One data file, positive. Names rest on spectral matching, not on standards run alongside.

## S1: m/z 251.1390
145.074[8];149.107[7] [C9H13N2+];173.106[18] [C11H13N2+ loss of C2H6O3];174.077[7];175.085[8] [C10H11N2O+ loss of C3H8O2];187.087[6] [C11H11N2O+ loss of C2H8O2];191.117[28] [C11H15N2O+ loss of C2H4O2];192.124[9];203.115[8];205.097[25] [C11H13N2O2+ loss of C2H6O];220.120[28];221.129[22] [C12H17N2O2+ loss of CH2O];233.128[17] [C13H17N2O2+ loss of H2O];251.139[100] [C13H19N2O3+ precursor]
What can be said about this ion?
Ion C13H19N2O3+, likely [M+H]+ of C13H18N2O3; structure open. Confidence 0.83. tR 1.2 min.

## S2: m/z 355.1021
89.038[2] [C7H5+];107.049[2] [C7H7O+];117.033[7] [C8H5O+];118.038[1];135.044[20] [C8H7O2+];136.047[2];145.028[22] [C9H5O2+];146.032[2];163.039[100] [C9H7O3+];164.042[9]
Annotation?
Putatively Chlorogenic Acid (C16H18O9, [M+H]+): O=C(C=Cc1ccc(O)c(O)c1)OC1CC(O)(C(=O)O)CC(O)C1O Ambiguous: Cryptochlorogenic acid (O=C(C=Cc1ccc(O)c(O)c1)OC1C(O)CC(O)(C(=O)O)CC1O) fits too. tR 3.9 min.

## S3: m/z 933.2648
147.045[1];317.067[100] [C16H13O7+];318.069[20];319.071[3];479.118[14] [C22H23O12+];480.123[4];771.213[14] [C37H39O18+];772.217[6];773.216[2];933.266[7] [C43H49O23+ precursor]
What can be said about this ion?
[M]+, C43H49O23, COc1cc(-c2[o+]c3cc(O)cc(OC4OC(CO)C(O)C(O)C4O)c3cc2OC2OC(COC3OC(C)C(OC(=O)C=Cc4ccc(O)cc4)C(O)C3O)C(O)C(O)C2O)cc(O)c1O, Petunidin-3-coumaroyl rutinoside-5-glucoside [level 2] Regioisomers cannot be ruled out by MS2. tR 4.8 min.

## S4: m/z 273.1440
107.060[50] [C6H7N2+];133.075[53] [C8H9N2+];145.078[62];147.090[83] [C9H11N2+];165.100[52];175.087[69] [C10H11N2O+ loss of C2H10O4];177.102[68] [C10H13N2O+ loss of C2H8O4];189.103[55] [C11H13N2O+ loss of CH8O4];191.119[53] [C11H15N2O+ loss of CH6O4];219.111[100] [C12H15N2O2+ loss of 3 H2O];237.125[68] [C12H17N2O3+ loss of 2 H2O];255.133[90] [C12H19N2O4+ loss of H2O];271.129[53];273.144[51] [C12H21N2O5+ precursor]
Identity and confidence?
Ion C12H21N2O5+, likely [M+H]+ of C12H20N2O5; structure open. Likely class: Diazines. Confidence 0.97. tR 2.6 min.
Structure candidates for C12H20N2O5 [M+H]+, most likely first: 4-[5-(3,4-dihydroxybutyl)pyrazin-2-yl]butane-1,2,3-triol, OCC(O)CCc1cnc(CC(O)C(O)CO)cn1: 18% | none of these: 82%

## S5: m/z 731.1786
145.062[3];147.045[5] [C9H7O2+];163.040[26] [C9H7O3+];164.041[7];165.047[3];185.018[5];215.049[8];293.182[3];355.095[4];356.099[5];377.085[100];378.090[14];379.094[6];729.290[3]
Which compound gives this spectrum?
Ion formula C32H36NaO18+; adduct and structure open. Likely class: Organooxygen compounds. Confidence 1.00. tR 4.4 min.

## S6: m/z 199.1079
107.061[58] [C6H7N2+ loss of C3H8O3];108.069[35];109.075[76] [C6H9N2+ loss of C3H6O3];111.054[17] [C5H7N2O+ loss of C4H8O2];121.075[86] [C7H9N2+ loss of C2H6O3];122.079[15];125.068[18];133.076[100] [C8H9N2+ loss of CH6O3];134.080[18];135.091[84] [C8H11N2+ loss of CH2O2 + H2O];136.093[21];137.070[27] [C7H9N2O+ loss of C2H6O2];145.075[16] [C9H9N2+ loss of 3 H2O];163.087[43] [C9H11N2O+ loss of 2 H2O]
Best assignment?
Ion C9H15N2O3+, likely [M+H]+ of C9H14N2O3; structure open. Likely class: Diazines. Confidence 0.97. tR 2.2 min.
Structure candidates for C9H14N2O3 [M+H]+, most likely first: 2-Methyl-3-(2',3',4'-trihydroxybutyl)pyrazine, Cc1nccnc1CC(O)C(O)CO: 36% | 4-(6-methylpyrazin-2-yl)butane-1,2,3-triol, Cc1cncc(CC(O)C(O)CO)n1: 17% | none of these: 47%

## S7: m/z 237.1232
121.076[9] [C7H9N2+];131.058[8];134.059[10] [C8H8NO+];135.091[14] [C8H11N2+];147.092[18] [C9H11N2+ loss of C3H6O3];148.111[7] [C10H14N+ loss of C2H3NO3];163.088[8] [C9H11N2O+ loss of C3H6O2];163.120[9];164.094[14];191.118[100] [C11H15N2O+ loss of CH2O2];192.119[19];217.094[12];219.112[83] [C12H15N2O2+ loss of H2O];220.114[9]
What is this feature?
Ion C12H17N2O3+, likely [M+H]+ of C12H16N2O3; structure open. Confidence 0.91. tR 3.8 min.

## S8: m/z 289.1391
147.090[65] [C9H11N2+];159.091[43] [C10H11N2+];161.109[44];163.087[100] [C9H11N2O+];175.085[87] [C10H11N2O+];189.101[82] [C11H13N2O+];205.097[61] [C11H13N2O2+ loss of CH8O4];211.109[44] [C10H15N2O3+ loss of C2H6O3];217.099[66];223.108[41] [C11H15N2O3+ loss of CH6O3];235.109[48] [C12H15N2O3+ loss of 3 H2O];256.129[81];271.128[51] [C12H19N2O5+ loss of H2O];289.136[63] [C12H21N2O6+ precursor]
What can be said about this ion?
Ion C12H21N2O6+, likely [M+H]+ of C12H20N2O6; structure open. Likely class: Diazines. Confidence 0.95. tR 0.8 min.
Structure candidates for C12H20N2O6 [M+H]+, most likely first: 4-[6-(2,3,4-trihydroxybutyl)pyrazin-2-yl]butane-1,2,3-triol, OCC(O)C(O)Cc1cncc(CC(O)C(O)CO)n1: 9% | 4-[5-(2,3,4-trihydroxybutyl)pyrazin-2-yl]butane-1,2,3-triol, OCC(O)C(O)Cc1cnc(CC(O)C(O)CO)cn1 (in silico): 6% | none of these: 85%

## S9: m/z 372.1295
89.038[2];117.032[5] [C8H5O+];135.044[11] [C8H7O2+];142.031[1];144.080[1];145.028[12] [C9H5O2+];146.032[2];163.039[100] [C9H7O3+];164.042[8];165.042[2];181.050[2]
What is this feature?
Ion C16H22NO9+, likely [M+NH4]+ of C16H18O9; structure open. Confidence 1.00. tR 4.4 min.

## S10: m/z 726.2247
117.033[1];135.044[1];145.029[2];163.040[100] [C9H7O3+];164.042[12];355.103[18] [C16H19O9+];356.105[4];377.084[1];585.113[1]
Best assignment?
Ion C32H40NO18+, likely [M+NH4]+ of C32H36O18; structure open. Likely class: Organooxygen compounds. Confidence 0.94. tR 4.4 min.

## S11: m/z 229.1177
91.054[22] [C7H7+];118.067[23];119.061[43] [C7H7N2+];120.069[38];121.076[94] [C7H9N2+];133.075[67] [C8H9N2+ loss of C2H8O4];139.087[40] [C7H11N2O+ loss of C3H6O3];145.076[31] [C9H9N2+ loss of CH8O4];147.091[100] [C9H11N2+ loss of CH6O4];163.087[39] [C9H11N2O+ loss of CH6O3];175.086[79] [C10H11N2O+ loss of 3 H2O];176.084[26];193.096[34] [C10H13N2O2+ loss of 2 H2O];211.102[53]
Best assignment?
Ion C10H17N2O4+, likely [M+H]+ of C10H16N2O4; structure open. Likely class: Diazines. Confidence 0.95. tR 1.5 min.

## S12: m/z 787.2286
316.938[1];317.066[100] [C16H13O7+];318.069[17];319.071[4];479.116[11] [C22H23O12+];480.128[3];481.120[1];625.172[14] [C28H33O16+];626.174[4];627.186[1];787.228[6] [C34H43O21+ precursor]
What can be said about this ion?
Ion formula C34H43O21+; adduct and structure open. Confidence 1.00. tR 4.0 min.
Structure candidates, most likely first: COc1cc(-c2oc3cc(OC4OC(COC5OC(C)C(O)C(O)C5O)C(O)C(O)C4O)cc(O)c3c(=O)c2OC2OC(CO)C(O)C(O)C2O)ccc1O as [M+H]+: 12% | COc1cc(-c2oc3cc(OC4OC(CO)C(O)C(O)C4O)cc(O)c3c(=O)c2OC2OC(COC3OC(C)C(O)C(O)C3O)C(O)C(O)C2O)ccc1O as [M+H]+: 8% | COc1ccc(-c2oc3cc(OC4OC(CO)C(O)C(O)C4O)cc(O)c3c(=O)c2OC2OC(COC3OC(C)C(O)C(O)C3O)C(O)C(O)C2O)cc1O as [M+H]+: 7% | COc1cc(-c2[o+]c3cc(O)cc(OC4OC(CO)C(O)C(O)C4O)c3cc2OC2OC(COC3OC(C)C(O)C(O)C3O)C(O)C(O)C2O)cc(O)c1O as [M]+: 7% | none of these: 66%

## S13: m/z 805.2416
167.034[90] [C8H7O4+];168.039[11];177.057[33];209.045[79] [C10H9O5+];210.048[13];317.068[37];318.064[8];331.082[33] [C17H15O7+];332.083[13];333.083[12] [C13H17O10+];335.076[100] [C16H15O8+];336.079[14];337.087[13] [C23H13O3+];494.154[13]
Which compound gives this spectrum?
Ion C34H45O22+, likely [M+H]+ of C34H44O22; structure open. Confidence 0.94. tR 4.2 min.

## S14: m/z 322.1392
146.070[17] [C8H8N3+];160.085[15];161.070[13] [C9H9N2O+];215.105[36];216.113[43] [C12H14N3O+];228.115[16];232.107[59] [C12H14N3O2+ loss of C3H6O3];244.108[100] [C13H14N3O2+ loss of C2H6O3];258.125[18] [C14H16N3O2+ loss of CH2O2 + H2O];259.120[13];262.119[75] [C13H16N3O3+ loss of C2H4O2];286.117[28] [C15H16N3O3+ loss of 2 H2O];304.133[24];322.136[13] [C15H20N3O5+ precursor]
What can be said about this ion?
Ion C15H20N3O5+, likely [M+H]+ of C15H19N3O5; structure open. Confidence 0.95. tR 3.9 min.

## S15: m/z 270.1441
106.065[18] [C7H8N+];111.056[15] [C5H7N2O+];141.103[24] [C7H13N2O+];161.107[16] [C10H13N2+];179.118[22] [C10H15N2O+ loss of C2H5NO3];181.132[25] [C10H17N2O+ loss of C2H3NO3];190.089[26];207.112[46] [C11H15N2O2+ loss of CH5NO2];208.111[19];235.108[16] [C12H15N2O3+ loss of H2O + NH3];236.088[16];253.119[100] [C12H17N2O4+ loss of NH3];254.121[16];270.144[74] [C12H20N3O4+ precursor]
Which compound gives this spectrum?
C12H20N3O4+ fits the precursor and fragments; [M+H]+ of C12H19N3O4. Structure not assigned. tR 0.8 min.

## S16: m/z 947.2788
147.044[2];209.046[1];293.100[2];317.064[2];331.081[100] [C17H15O7+];332.084[23];333.085[4];493.133[20] [C23H25O12+];494.133[5];785.229[18] [C38H41O18+];786.230[8];787.235[2];947.277[12] [C44H51O23+ precursor]
Best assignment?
Ion formula C44H51O23+; adduct and structure open. Confidence 0.99. tR 5.1 min.

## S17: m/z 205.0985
91.055[9] [C7H7+];115.054[23] [C9H7+ loss of C2H6N2O2];117.059[14];118.065[100] [C8H8N+ loss of C3H5NO2];119.068[10];130.065[19] [C9H8N+ indolylmethyl (quinolinium)];132.080[27] [C9H10N+ loss of C2H3NO2];142.065[24] [C10H8N+ loss of CH5NO2];143.073[56];144.080[33] [C10H10N+ loss of CH3NO2];146.060[58] [C9H8NO+ loss of C2H5NO];159.091[12] [C10H11N2+ tryptophan immonium];170.060[16] [C11H8NO+ loss of H2O + NH3];188.071[8] [C11H10NO2+ loss of NH3]
Annotation?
[M+H]+ of Tryptophan (C11H12N2O2); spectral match. C(=O)(O)C(N)Cc1c[nH]c2ccccc12. (Indoles and derivatives). tR 3.6 min.

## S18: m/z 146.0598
89.039[19] [C7H5+ loss of C2H3NO];91.055[100] [C7H7+ loss of C2HNO];92.056[11];109.062[11];115.050[16];116.057[12];117.056[74];118.064[53] [C8H8N+ loss of CO];119.067[24];121.079[10];128.051[14];129.059[10];143.072[40];144.079[36]
Which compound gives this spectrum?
Ion formula C9H8NO+; adduct and structure open. Likely class: Indoles and derivatives. May be an in-source fragment. Confidence 1.00. tR 3.6 min.

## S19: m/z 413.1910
127.040[3];135.042[7];145.027[8] [C9H5O2+];150.092[7] [C9H12NO+];163.039[100] [C9H7O3+];164.042[13];167.117[5] [C9H15N2O+];180.101[4] [C10H14NO2+];197.130[5] [C10H17N2O2+];198.112[7] [C10H16NO3+];216.122[5] [C10H18NO4+];234.113[11] [C13H16NO3+];329.149[23] [C18H21N2O4+ loss of CH8O4];330.150[5]
What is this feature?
Ion C19H29N2O8+, likely [M+H]+ of C19H28N2O8; structure open. Likely class: Cinnamic acids and derivatives. Confidence 0.95. tR 3.9 min.
Structure candidates for C19H28N2O8 [M+H]+, most likely first: O=C(C=Cc1ccc(O)c(O)c1)NCCCCNCC(=O)C(O)C(O)C(O)CO (in silico): 18% | none of these: 82%

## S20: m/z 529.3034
129.141[7];145.031[7];163.038[20] [C9H7O3+];165.054[10] [C9H9O3+];207.060[13] [C6H11N2O6+];220.098[74] [C12H14NO3+];221.103[13];222.113[100] [C12H16NO3+];223.117[14];291.171[48];292.175[16];293.186[72] [C16H25N2O3+];294.189[15];529.300[21] [C28H41N4O6+ precursor]
What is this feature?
Ion C28H41N4O6+, likely [M+H]+ of C28H40N4O6; structure open. Confidence 0.96. tR 4.2 min.

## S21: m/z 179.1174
95.061[8] [C5H7N2+ loss of C5H8O];107.071[7];109.078[10];110.059[6] [C6H8NO+ loss of C4H7N];114.024[7];120.068[16];133.075[100] [C8H9N2+ loss of C2H6O];134.076[10];146.085[32];147.083[10];159.092[25];160.095[9];161.107[36] [C10H13N2+ loss of H2O];179.118[82] [C10H15N2O+ precursor]
Best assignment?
Ion formula C10H15N2O+; adduct and structure open. Confidence 0.99. tR 1.5 min.

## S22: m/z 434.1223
116.016[19] [C4H6NOS+];127.038[100] [C6H7O3+];128.042[12];130.049[12] [C5H8NO3+];142.032[12] [C6H8NOS+];144.012[24] [C5H6NO2S+];162.022[87] [C5H8NO3S+];170.027[11] [C7H8NO2S+];179.048[86];187.053[26];215.048[11];233.058[81];245.058[10] [C9H13N2O4S+];308.092[18]
Annotation?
Ion C16H24N3O9S+, likely [M+H]+ of C16H23N3O9S; structure open. Likely class: Carboxylic acids and derivatives. Confidence 0.97. tR 3.6 min.

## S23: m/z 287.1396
182.084[32];183.088[15];193.076[18] [C13H9N2+ loss of C3H10O3];195.089[16];206.085[25];207.091[26] [C14H11N2+ loss of C2H8O3];208.098[66] [C11H14NO3+ loss of C5H5N];209.107[59] [C14H13N2+ loss of C2H6O3];219.091[17] [C15H11N2+ loss of CH8O3];221.106[12] [C15H13N2+ loss of CH6O3];233.108[34] [C16H13N2+ loss of 3 H2O];251.118[38] [C16H15N2O+ loss of 2 H2O];269.129[100] [C16H17N2O2+ loss of H2O];270.132[19]
What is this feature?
Ion C16H19N2O3+, likely [M+H]+ of C16H18N2O3; structure open. Likely class: Harmala alkaloids. Confidence 0.99. tR 4.5 min.
Structure candidates for C16H18N2O3 [M+H]+, most likely first: 5-(9H-pyrido[3,4-b]indol-1-yl)pentane-1,2,5-triol, OCC(O)CCC(O)c1nccc2c1[nH]c1ccccc12 (in silico): 7% | CC(C(O)CO)C(O)c1nccc2c1[nH]c1ccccc12 (in silico): 5% | OCC(O)C(O)CCc1nccc2c1[nH]c1ccccc12 (in silico): 3% | none of these: 85%

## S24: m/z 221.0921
85.018[13];93.059[12];95.059[12] [C5H7N2+];106.066[22] [C7H8N+];130.065[100] [C9H8N+ loss of C2H5NO3];131.065[12];132.044[79] [C8H6NO+ loss of C3H7NO2];133.053[13];157.078[19];158.059[58] [C10H8NO+ loss of CH5NO2];159.057[20];162.053[27] [C9H8NO2+ loss of C2H5NO];175.086[13] [C10H11N2O+ loss of CH2O2];179.126[12]
Best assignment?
Tentative composition C11H13N2O3+. Confidence 0.85. tR 1.9 min.

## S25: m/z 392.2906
100.112[21] [C6H14N+];116.071[3];117.034[8] [C8H5O+];126.129[4] [C8H16N+];145.029[32] [C9H5O2+];146.033[3];177.055[100] [C10H9O3+];178.057[9];200.071[4];216.241[3];263.151[3];314.102[3];390.170[3];392.290[17] [C22H38N3O3+ precursor]
Identity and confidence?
Ion C22H38N3O3+, likely [M+H]+ of C22H37N3O3; structure open. Confidence 0.91. tR 4.0 min.
Structure candidates for C22H37N3O3 [M+H]+, most likely first: COc1cc(C=CC(=O)N(CCCCN(C)C)CCCCN(C)C)ccc1O (in silico): 21% | none of these: 79%

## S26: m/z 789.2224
111.041[9];147.043[100] [C9H7O2+];148.045[15];167.033[30] [C8H7O4+];169.053[13];209.040[24];213.090[10] [C14H13O2+];293.101[63] [C15H17O6+];315.043[9];317.064[63] [C16H13O7+];318.070[19];335.076[9] [C16H15O8+];786.322[8];787.317[9]
Best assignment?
Ion C37H41O19+, likely [M+H]+ of C37H40O19; structure open. Confidence 0.94. tR 5.0 min.

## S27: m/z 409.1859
118.065[2];132.080[3];144.080[6] [C10H10N+];146.060[28] [C9H8NO+];147.063[3];159.091[5] [C10H11N2+];160.093[1];170.059[3];188.071[100] [C11H10NO2+];189.074[12];190.077[1];205.097[17] [C11H13N2O2+];206.099[3]
Identity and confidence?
Ion formula C22H25N4O4+; adduct and structure open. Likely class: Indoles and derivatives. Confidence 0.99. tR 3.6 min.
Structure candidates for C11H12N2O2 [2M+H]+, most likely first: Tryptophan, NC(Cc1c[nH]c2ccccc12)C(=O)O: 30% | none of these: 70%

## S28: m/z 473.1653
111.043[2];119.050[4];147.044[100] [C9H7O2+];148.047[12];149.048[2];163.038[2];165.055[3];169.050[3];173.057[2];187.075[2];213.090[5] [C14H13O2+];222.113[2];293.103[25] [C15H17O6+];294.105[5]
Identity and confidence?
Ion C21H29O12+, likely [M+H]+ of C21H28O12; structure open. Confidence 0.93. tR 4.7 min.
Structure candidates for C21H28O12 [M+H]+, most likely first: CC1OC(OCC2OC(O)C(O)C(O)C2O)C(O)C(O)C1OC(=O)C=Cc1ccc(O)cc1 (in silico): 10% | CC1OC(OCC2OC(O)C(O)C(O)C2O)C(OC(=O)C=Cc2ccc(O)cc2)C(O)C1O (in silico): 5% | none of these: 85%

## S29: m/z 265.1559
89.039[5] [C7H5+];117.034[36] [C8H5O+];118.037[4];123.044[5];134.036[5];135.043[3] [C8H7O2+];145.029[100] [C9H5O2+];146.031[9];149.060[27] [C9H9O2+];150.063[3];163.038[2] [C9H7O3+ caffeoyl acylium];177.055[98] [C10H9O3+ feruloyl acylium];178.059[10];222.113[2]
What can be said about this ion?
C14H20N2O3, seen as [M+H]+. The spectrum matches Feruloylputrescine, COc1cc(C=CC(=O)NCCCCN)ccc1O (MSI level 2). A positional isomer or stereoisomer could give the same spectrum. tR 4.2 min.

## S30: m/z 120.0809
77.038[27] [C6H5+ loss of C2H5N];78.039[7];91.055[50] [C7H7+ loss of CH3N];92.053[9];93.052[6];102.048[22];103.054[100] [C8H7+ loss of NH3];103.079[20];103.095[8];104.054[19];117.058[10];118.066[17];120.081[24] [C8H10N+ precursor]
What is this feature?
Ion formula C8H10N+; adduct and structure open. Confidence 1.00. tR 1.3 min.

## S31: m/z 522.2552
118.085[15] [C5H12NO2+];120.081[100] [C8H10N+];121.082[13];165.103[44] [C9H13N2O+];177.053[17] [C10H9O3+];183.113[12] [C9H15N2O2+];209.040[19];212.101[12] [C9H14N3O3+];229.121[26] [C15H17O2+];248.134[12] [C8H18N5O4+];259.107[14] [C14H15N2O3+];276.136[28];357.177[15];405.176[17] [C19H25N4O6+]
Annotation?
Ion C24H36N5O8+, likely [M+H]+ of C24H35N5O8; structure open. Confidence 0.94. tR 4.4 min.
Structure candidates for C24H35N5O8 [M+H]+, most likely first: CC(C)C(NC(=O)C(CCC(=O)O)NC(=O)C(CCC(N)=O)NC(=O)C(N)Cc1ccccc1)C(=O)O (in silico): 21% | none of these: 79%

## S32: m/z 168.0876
83.048[9];94.030[9];94.044[8];96.058[7];97.041[14] [C4H5N2O+ loss of C2H5N3];98.076[8];109.037[18];111.039[9];124.052[20] [C5H6N3O+ loss of CH4N2];126.065[100] [C5H8N3O+ loss of CH2N2];127.049[13];127.066[8];151.061[46] [C6H7N4O+ loss of NH3];152.065[7]
Best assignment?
Ion C6H10N5O+, likely [M+H]+ of C6H9N5O; structure open. Likely class: Diazines. Confidence 0.96. tR 1.1 min.

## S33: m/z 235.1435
91.054[14] [C7H7+];92.061[2];109.064[3];119.049[48] [C8H7O+];120.053[5];147.005[2];147.044[100] [C9H7O2+ loss of C4H12N2];148.046[10];161.101[2];201.080[2];204.104[2];217.140[2];218.114[2];235.140[2]
Best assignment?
Formula C13H18N2O2, ion [M+H]+. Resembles Coumaroyl putrescin (NCCCCNC(=O)C=Cc1ccc(O)cc1) but not peak for peak; possibly an isomer. Belongs to Phenylpropanoids and polyketides > Cinnamic acids and derivatives. tR 4.1 min.

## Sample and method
Organism: Solanum tuberosum
MS platform: maXis Impact
Preparation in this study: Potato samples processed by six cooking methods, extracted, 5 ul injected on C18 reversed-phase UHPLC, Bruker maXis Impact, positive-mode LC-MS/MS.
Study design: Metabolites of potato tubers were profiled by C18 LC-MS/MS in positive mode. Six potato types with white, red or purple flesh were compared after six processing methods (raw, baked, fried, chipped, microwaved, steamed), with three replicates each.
This injection: method: C18 reversed-phase, positive polarity, maXis Impact; treatment: Fries; flesh color: Purple; material: potato tuber; strain: All Blue
Project: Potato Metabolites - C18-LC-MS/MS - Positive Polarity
